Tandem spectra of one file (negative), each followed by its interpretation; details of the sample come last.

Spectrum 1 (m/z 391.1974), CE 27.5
+++ over 33%: 73.0294 [C3H5O2-] / 391.1972 [C18H31O9- (precursor)] / 59.0138 [C2H3O2-]. ++ 8 to 33%: 71.0138 [C3H3O2-] / 89.0244 [C3H5O3-] / 211.1339 [C12H19O3- loss of C6H12O6] / 101.0244 [C4H5O3-] / 119.0350 [C4H7O4-] / 113.0246 [C5H5O3-] / 85.0295 [C4H5O2-]. + up to 8%: 179.0556 [C6H11O6-] / 161.0461 / 317.1603 / 83.0139 / 143.0351 / 55.0187 / 61.9880 / 57.0344 / 74.0327 / 95.0140 / 191.0565 / 87.0088.
Interpretation: Ion C18H31O9-, likely [M-H]- of C18H32O9; structure open. Estimated probability 0.98.

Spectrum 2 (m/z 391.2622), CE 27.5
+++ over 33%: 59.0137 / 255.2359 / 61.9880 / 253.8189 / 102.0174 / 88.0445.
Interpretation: Unassigned.

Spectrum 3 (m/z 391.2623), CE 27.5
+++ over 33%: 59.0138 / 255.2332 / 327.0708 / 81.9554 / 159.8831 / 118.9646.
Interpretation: No confident match or formula.

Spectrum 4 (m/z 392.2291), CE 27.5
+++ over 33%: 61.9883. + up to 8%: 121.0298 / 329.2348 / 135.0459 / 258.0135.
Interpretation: Ion formula C18H34NO8-; adduct and structure open. Estimated probability 0.92.

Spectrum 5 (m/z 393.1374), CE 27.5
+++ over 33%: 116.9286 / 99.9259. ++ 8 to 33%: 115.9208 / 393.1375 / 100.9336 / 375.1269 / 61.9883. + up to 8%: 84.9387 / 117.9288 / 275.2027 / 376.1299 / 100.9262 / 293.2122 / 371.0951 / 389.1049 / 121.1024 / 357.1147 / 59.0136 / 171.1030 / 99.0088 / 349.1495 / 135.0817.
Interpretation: No annotation.

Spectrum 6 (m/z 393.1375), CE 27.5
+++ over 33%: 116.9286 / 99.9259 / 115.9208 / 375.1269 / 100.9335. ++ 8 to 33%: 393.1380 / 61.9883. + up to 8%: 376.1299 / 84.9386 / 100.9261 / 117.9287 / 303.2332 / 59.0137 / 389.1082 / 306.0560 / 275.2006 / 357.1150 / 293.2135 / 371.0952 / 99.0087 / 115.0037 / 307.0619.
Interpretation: Not annotated.

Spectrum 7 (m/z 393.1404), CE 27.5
+++ over 33%: 59.0138 [C2H3O2-] / 171.0663 [C8H11O4-]. ++ 8 to 33%: 213.0769 [C10H13O5- loss of C6H12O6] / 61.9883 / 89.0244 [C3H5O3-] / 393.1410 [C16H25O11- (precursor)] / 125.0608 [C7H9O2-] / 119.0350 [C4H7O4-] / 71.0138 [C3H3O2-] / 101.0245 [C4H5O3-] / 113.0244 [C5H5O3-]. + up to 8%: 95.0502 [C6H7O-] / 85.0295 [C4H5O2-] / 167.0711 [C9H11O3-] / 179.0560 [C6H11O6-] / 109.0662 [C7H9O-] / 153.0559 [C8H9O3-] / 127.0767 / 57.0343 / 172.0699 / 161.0456 / 225.0765.
Interpretation: Ion formula C16H25O11-; adduct and structure open. Estimated probability 0.99.

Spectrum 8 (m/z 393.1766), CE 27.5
+++ over 33%: 59.0138 [C2H3O2-]. ++ 8 to 33%: 333.1552 [C15H25O8- loss of C2H4O2]. + up to 8%: 71.0138 [C3H3O2-] / 161.0454 [C6H9O5-] / 89.0243 [C3H5O3-] / 101.0244 [C4H5O3-] / 61.9882 / 113.0246 / 119.0352 / 85.0297 / 73.0295 / 179.0570 / 334.1583 / 60.0171.
Interpretation: Ion formula probably C17H29O10-. Estimated probability 0.73.

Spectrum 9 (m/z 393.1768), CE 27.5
+++ over 33%: 59.0138 [C2H3O2-] / 89.0245 [C3H5O3-] / 71.0138 [C3H3O2-] / 393.1767 [C17H29O10- (precursor)] / 101.0244 [C4H5O3-]. ++ 8 to 33%: 149.0455 [C5H9O5-] / 119.0350 [C4H7O4-] / 113.0245 [C5H5O3-] / 73.0294 [C3H5O2-] / 131.0351 [C5H7O4-] / 261.1340 [C12H21O6- loss of C5H8O4] / 99.0088 [C4H3O3-] / 179.0562 [C6H11O6-] / 85.0295 [C4H5O2-] / 191.0561 [C7H11O6-]. + up to 8%: 161.0458 [C6H9O5-] / 143.0351 [C6H7O4-] / 83.0138 / 87.0088 / 95.0139 / 125.0246 / 233.0666.
Interpretation: Ion formula C17H29O10-; adduct and structure open. Estimated probability 1.00.

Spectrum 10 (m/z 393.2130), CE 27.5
+++ over 33%: 59.0138 [C2H3O2-]. ++ 8 to 33%: 333.1919 [C16H29O7- loss of C2H4O2]. + up to 8%: 89.0245 [C3H5O3-] / 71.0138 [C3H3O2-] / 101.0243 [C4H5O3-] / 119.0352 / 113.0245 / 161.0456 / 85.0297 / 73.0295 / 179.0564 / 60.0171.
Interpretation: Ion formula C18H33O9-; adduct and structure open. Estimated probability 0.98.

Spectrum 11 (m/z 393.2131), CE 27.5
+++ over 33%: 59.0138 [C2H3O2-]. + up to 8%: 333.1918 [C16H29O7- loss of C2H4O2] / 89.0244 [C3H5O3-] / 71.0139 [C3H3O2-] / 101.0246 / 119.0349 / 113.0246 / 161.0455 / 85.0296 / 179.0568 / 73.0294 / 60.0172.
Interpretation: Ion formula C18H33O9-; adduct and structure open. Estimated probability 0.98.

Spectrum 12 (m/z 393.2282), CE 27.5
+++ over 33%: 59.0138 [C2H3O2-] / 275.2015 [C18H27O2- loss of C4H6O4] / 303.2328 [C20H31O2- loss of C2H2O4] / 99.0088 [C4H3O3-] / 115.0038 [C4H3O4-] / 393.2283 [C22H33O6- (precursor)] / 72.9931 [C2HO3-] / 116.9286 / 99.9258. ++ 8 to 33%: 61.9883 / 375.2179 [C22H31O5- loss of H2O] / 71.0138 [C3H3O2-] / 89.0244 [C3H5O3-] / 331.1905 / 117.0194 [C4H5O4-] / 277.2163 / 375.1263 / 115.9206 / 293.2114 / 100.9336 / 357.2071 [C22H29O4- loss of 2 H2O] / 333.2051.
Interpretation: Ion formula probably C22H33O6-. Estimated probability 0.81.

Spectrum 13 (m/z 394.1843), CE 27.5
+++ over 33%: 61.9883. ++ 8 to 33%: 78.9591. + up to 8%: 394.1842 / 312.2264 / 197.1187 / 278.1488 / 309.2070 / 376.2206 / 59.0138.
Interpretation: Unassigned.

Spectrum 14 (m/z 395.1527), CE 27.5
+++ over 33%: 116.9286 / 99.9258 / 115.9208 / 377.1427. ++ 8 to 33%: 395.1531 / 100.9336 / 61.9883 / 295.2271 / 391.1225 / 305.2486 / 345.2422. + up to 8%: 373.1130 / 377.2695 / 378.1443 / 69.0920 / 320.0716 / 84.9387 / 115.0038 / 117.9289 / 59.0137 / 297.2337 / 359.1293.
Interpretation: Unassigned.

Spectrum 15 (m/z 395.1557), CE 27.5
+++ over 33%: 71.0138 [C3H3O2-] / 89.0245 [C3H5O3-] / 395.1557 [C16H27O11- (precursor)] / 59.0138 [C2H3O2-] / 101.0244 [C4H5O3-] / 149.0456 [C5H9O5-] / 161.0455 [C6H9O5-] / 73.0295 [C3H5O2-] / 113.0245 [C5H5O3-]. ++ 8 to 33%: 85.0295 [C4H5O2-] / 99.0088 [C4H3O3-] / 263.1136 [C11H19O7- loss of C5H8O4] / 101.0608 [C5H9O2-] / 131.0351 [C5H7O4-] / 125.0245 [C6H5O3-] / 233.0665 [C9H13O7- loss of C7H14O4] / 191.0563 [C7H11O6-] / 293.0881 [C11H17O9- loss of C5H10O2] / 119.0351 [C4H7O4-] / 83.0138 [C4H3O2-]. + up to 8%: 71.0502 [C4H7O-] / 97.0294 [C5H5O2-].
Interpretation: Ion formula C16H27O11-; adduct and structure open. Estimated probability 1.00.

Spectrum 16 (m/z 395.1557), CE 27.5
+++ over 33%: 71.0138 [C3H3O2-] / 59.0138 [C2H3O2-] / 89.0244 [C3H5O3-] / 395.1557 [C16H27O11- (precursor)] / 101.0244 [C4H5O3-] / 149.0456 [C5H9O5-] / 73.0295 [C3H5O2-] / 113.0245 [C5H5O3-]. ++ 8 to 33%: 161.0455 [C6H9O5-] / 85.0295 [C4H5O2-] / 99.0088 [C4H3O3-] / 263.1136 [C11H19O7- loss of C5H8O4] / 101.0608 [C5H9O2-] / 131.0350 [C5H7O4-] / 233.0667 [C9H13O7- loss of C7H14O4] / 125.0244 [C6H5O3-] / 191.0559 [C7H11O6-] / 71.0502 [C4H7O-] / 293.0881 [C11H17O9- loss of C5H10O2] / 83.0139 [C4H3O2-]. + up to 8%: 119.0349 [C4H7O4-] / 97.0297 [C5H5O2-].
Interpretation: Ion formula C16H27O11-; adduct and structure open. Estimated probability 1.00.

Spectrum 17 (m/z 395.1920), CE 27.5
+++ over 33%: 263.1498 [C12H23O6- loss of C5H8O4] / 395.1920 [C17H31O10- (precursor)] / 101.0244 [C4H5O3-] / 71.0138 [C3H3O2-] / 59.0138 [C2H3O2-]. ++ 8 to 33%: 73.0295 [C3H5O2-] / 85.0295 [C4H5O2-] / 113.0245 [C5H5O3-] / 161.0455 [C6H9O5-] / 83.0139 [C4H3O2-] / 89.0245 [C3H5O3-] / 99.0088 [C4H3O3-]. + up to 8%: 264.1534 / 55.0188 [C3H3O-] / 57.0345 [C3H5O-] / 159.0300 / 95.0140 / 87.0086 / 125.0241 / 131.0350 / 97.0295 / 143.0353.
Interpretation: Ion formula C17H31O10-; adduct and structure open. Estimated probability 1.00.

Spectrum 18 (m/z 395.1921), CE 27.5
+++ over 33%: 59.0138 [C2H3O2-]. ++ 8 to 33%: 335.1708 / 71.0138 [C3H3O2-] / 101.0244 [C4H5O3-] / 151.0401 / 161.0456 [C6H9O5-] / 89.0244 [C3H5O3-]. + up to 8%: 137.0244 / 113.0245 [C5H5O3-] / 73.0294 [C3H5O2-] / 85.0294 [C4H5O2-] / 61.9883 / 263.1136 / 119.0351 [C4H7O4-] / 99.0089 / 317.1609 [C15H25O7- loss of C2H6O3] / 123.0453 / 150.0327 / 159.0303 [C6H7O5-] / 83.0139 / 109.0298 / 122.0377.
Interpretation: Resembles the [M+HCOO]- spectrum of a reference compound (C=CC(CO)C(CCO)CCOC1OC(CO)C(O)C(O)C1O, m/z 381.1766); the precursor differs by +CH2. That gives C16H30O8 ([M+HCOO]-). Most simply one more CH2 (methylated form or homolog), position undetermined. The scaffold is a hypothesis.

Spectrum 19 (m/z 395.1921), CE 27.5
+++ over 33%: 59.0138 [C2H3O2-] / 335.1711 [C15H27O8- loss of C2H4O2]. ++ 8 to 33%: 71.0138 [C3H3O2-] / 101.0245 [C4H5O3-] / 89.0245 [C3H5O3-] / 161.0454 [C6H9O5-] / 113.0246 [C5H5O3-] / 317.1604 [C15H25O7- loss of C2H6O3] / 85.0295 [C4H5O2-]. + up to 8%: 119.0351 [C4H7O4-] / 88.9880 / 73.0296 [C3H5O2-] / 101.0430 / 336.1741 / 61.9881 / 83.0137 / 143.0351 [C6H7O4-] / 179.0562 [C6H11O6-] / 55.0187 / 159.0299 [C6H7O5-] / 99.0090 / 161.0250.
Interpretation: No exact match. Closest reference: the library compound, C=CC(CO)C(CCO)CCOC1OC(CO)C(O)C(O)C1O ([M+HCOO]- 381.1766), shifted by +14.0157 (+CH2). That gives C16H30O8 ([M+HCOO]-). Reads as one more CH2 (methylated form or homolog). The formula is firmer than the structure.

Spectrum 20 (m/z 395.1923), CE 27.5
+++ over 33%: 263.1498 [C12H23O6- loss of C5H8O4] / 395.1919 [C17H31O10- (precursor)] / 101.0244 [C4H5O3-] / 71.0138 [C3H3O2-] / 59.0138 [C2H3O2-]. ++ 8 to 33%: 73.0295 [C3H5O2-] / 85.0295 [C4H5O2-] / 113.0245 [C5H5O3-] / 161.0456 [C6H9O5-] / 83.0139 [C4H3O2-] / 99.0088 [C4H3O3-] / 89.0245 [C3H5O3-]. + up to 8%: 264.1531 / 55.0188 [C3H3O-] / 57.0345 [C3H5O-] / 95.0139 / 159.0298 / 125.0246 / 87.0087 / 97.0296 / 131.0351 / 143.0351.
Interpretation: Ion formula C17H31O10-; adduct and structure open. Class: Fatty Acyls. Estimated probability 1.00.

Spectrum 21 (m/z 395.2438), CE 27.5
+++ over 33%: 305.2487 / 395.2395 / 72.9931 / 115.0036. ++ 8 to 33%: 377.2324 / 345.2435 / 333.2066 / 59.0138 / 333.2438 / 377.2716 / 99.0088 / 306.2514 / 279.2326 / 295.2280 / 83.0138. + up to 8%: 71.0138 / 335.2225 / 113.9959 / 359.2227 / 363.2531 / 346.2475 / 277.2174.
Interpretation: Unassigned.

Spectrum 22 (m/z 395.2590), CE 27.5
+++ over 33%: 163.1128 [C11H15O-] / 395.2586 [C26H35O3- (precursor)] / 219.1387 [C14H19O2- loss of C12H16O]. ++ 8 to 33%: 57.0345 [C3H5O-]. + up to 8%: 164.1164 / 337.2180 / 220.1423 / 313.2782 / 123.0240 / 378.7560.
Interpretation: Ion C26H35O3-, likely [M-H]- of C26H36O3; structure open. Estimated probability 1.00.

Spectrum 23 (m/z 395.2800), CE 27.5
+++ over 33%: 395.2801 [C23H39O5- (precursor)] / 199.1339 [C11H19O3- loss of C12H20O2]. ++ 8 to 33%: 163.1129 [C11H15O-] / 61.9883. + up to 8%: 345.2432 [C22H33O3- loss of CH6O2] / 377.2698 [C23H37O4- loss of H2O] / 81.0708 [C6H9-] / 135.1181 [C10H15-] / 181.1236 [C11H17O2-] / 200.1379 / 55.0188 [C3H3O-] / 363.2539 [C22H35O4- loss of CH4O] / 120.0580 / 164.1162 / 99.9257 / 207.1024 / 100.9259 / 293.2129 / 346.2463 / 155.1437 / 59.0137 / 106.0428.
Interpretation: Ion formula probably C23H39O5-. Estimated probability 0.81.

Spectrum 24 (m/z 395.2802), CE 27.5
+++ over 33%: 395.2800 [C23H39O5- (precursor)]. ++ 8 to 33%: 309.2072 [C18H29O4- loss of C5H10O] / 61.9883. + up to 8%: 345.2433 [C22H33O3- loss of CH6O2] / 310.2106 / 277.1803 / 377.2696 [C23H37O4- loss of H2O] / 85.0659 [C5H9O-] / 363.2536 / 259.1702 / 233.1910 [C16H25O- loss of C7H14O4] / 308.1118 / 100.9260 / 116.9287 / 346.2448 / 59.0138 / 393.2664 / 181.1233 / 390.8489.
Interpretation: Ion formula C23H39O5-; adduct and structure open. Estimated probability 0.91.

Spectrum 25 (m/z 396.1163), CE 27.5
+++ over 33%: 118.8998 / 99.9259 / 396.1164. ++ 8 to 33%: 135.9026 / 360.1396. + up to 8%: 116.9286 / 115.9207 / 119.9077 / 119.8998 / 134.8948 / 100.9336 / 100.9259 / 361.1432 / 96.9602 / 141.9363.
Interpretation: Not annotated.
